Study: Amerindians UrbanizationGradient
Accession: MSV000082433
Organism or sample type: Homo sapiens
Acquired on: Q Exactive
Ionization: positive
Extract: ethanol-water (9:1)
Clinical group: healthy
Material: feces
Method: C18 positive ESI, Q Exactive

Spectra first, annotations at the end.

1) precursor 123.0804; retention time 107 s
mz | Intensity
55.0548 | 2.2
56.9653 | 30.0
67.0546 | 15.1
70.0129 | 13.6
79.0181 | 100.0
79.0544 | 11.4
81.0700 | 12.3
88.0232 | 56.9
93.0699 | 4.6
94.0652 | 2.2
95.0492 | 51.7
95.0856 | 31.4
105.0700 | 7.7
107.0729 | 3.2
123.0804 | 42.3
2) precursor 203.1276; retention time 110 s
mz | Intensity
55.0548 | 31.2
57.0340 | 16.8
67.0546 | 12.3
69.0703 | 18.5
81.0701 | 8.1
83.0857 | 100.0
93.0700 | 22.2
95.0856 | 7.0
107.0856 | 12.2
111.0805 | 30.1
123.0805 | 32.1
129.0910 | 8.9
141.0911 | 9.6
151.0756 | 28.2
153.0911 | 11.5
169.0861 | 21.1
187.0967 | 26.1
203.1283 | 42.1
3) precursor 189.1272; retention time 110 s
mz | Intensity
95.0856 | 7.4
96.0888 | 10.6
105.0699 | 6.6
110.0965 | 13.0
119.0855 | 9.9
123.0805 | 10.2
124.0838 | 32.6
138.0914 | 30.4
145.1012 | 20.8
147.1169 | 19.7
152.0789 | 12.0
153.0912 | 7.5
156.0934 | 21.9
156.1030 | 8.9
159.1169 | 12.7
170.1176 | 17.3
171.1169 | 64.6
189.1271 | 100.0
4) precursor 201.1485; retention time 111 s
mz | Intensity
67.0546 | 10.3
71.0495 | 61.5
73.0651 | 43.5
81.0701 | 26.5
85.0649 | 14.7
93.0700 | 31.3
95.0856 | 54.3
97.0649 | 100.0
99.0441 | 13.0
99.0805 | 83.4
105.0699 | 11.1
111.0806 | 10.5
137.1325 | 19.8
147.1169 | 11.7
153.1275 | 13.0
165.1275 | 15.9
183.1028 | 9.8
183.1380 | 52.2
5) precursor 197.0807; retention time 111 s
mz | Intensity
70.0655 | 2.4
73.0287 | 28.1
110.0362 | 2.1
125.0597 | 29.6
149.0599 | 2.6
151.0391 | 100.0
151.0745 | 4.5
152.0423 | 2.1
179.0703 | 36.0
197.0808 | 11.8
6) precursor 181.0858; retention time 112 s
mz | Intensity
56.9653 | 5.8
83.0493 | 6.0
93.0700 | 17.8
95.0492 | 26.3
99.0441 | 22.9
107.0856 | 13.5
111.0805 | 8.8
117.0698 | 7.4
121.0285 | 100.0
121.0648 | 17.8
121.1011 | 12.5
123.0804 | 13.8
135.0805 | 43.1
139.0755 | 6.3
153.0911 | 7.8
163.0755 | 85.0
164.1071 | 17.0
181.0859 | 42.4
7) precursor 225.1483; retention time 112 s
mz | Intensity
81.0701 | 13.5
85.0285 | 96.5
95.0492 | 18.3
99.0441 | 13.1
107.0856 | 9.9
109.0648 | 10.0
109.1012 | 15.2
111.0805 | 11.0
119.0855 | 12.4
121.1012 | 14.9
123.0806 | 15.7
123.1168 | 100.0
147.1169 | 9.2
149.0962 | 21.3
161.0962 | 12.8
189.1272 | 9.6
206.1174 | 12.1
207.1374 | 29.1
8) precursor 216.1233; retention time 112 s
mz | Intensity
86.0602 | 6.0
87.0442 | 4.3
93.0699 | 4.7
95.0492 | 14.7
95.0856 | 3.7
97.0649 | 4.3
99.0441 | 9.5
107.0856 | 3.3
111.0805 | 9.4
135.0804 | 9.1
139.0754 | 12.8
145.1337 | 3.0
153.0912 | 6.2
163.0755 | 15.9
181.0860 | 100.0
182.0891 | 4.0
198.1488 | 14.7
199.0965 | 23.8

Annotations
1 (123.0804): Likely formula C8H10O ([M+H]+, ion C8H11O+).
2 (203.1276): Composition C10H19O4+; not identified further.
3 (189.1272): Composition C13H17O+; not identified further.
4 (201.1485): Fragment formulas: 99.0805 C6H11O+, 97.0649 C6H9O+, 71.0495 C4H7O+. Likely formula C11H20O3 ([M+H]+, ion C11H21O3+). Estimated probability 0.87.
5 (197.0807): Composition C10H13O4+; not identified further.
6 (181.0858): Composition C10H13O3+; not identified further. Estimated probability 1.00.
7 (225.1483): Peaks explained: 207.1374 C13H19O2+, 123.1168 C9H15+, 85.0285 C4H5O2+. Composition C13H21O3+; not identified further. Estimated probability 1.00.
8 (216.1233): Likely formula C10H14O4 ([M+NH4]+, ion C10H18NO4+).
Structure candidates for C10H14O4 [M+NH4]+, most likely first: 1-(2-methyl-5-oxooxolan-2-yl)pentane-1,4-dione, CC(=O)CCC(=O)C1(C)CCC(=O)O1 (0.15) | 5-methyl-5-[(5-oxooxolan-2-yl)methyl]oxolan-2-one, CC1(CC2CCC(=O)O2)CCC(=O)O1 (0.03) | none of these (0.82)
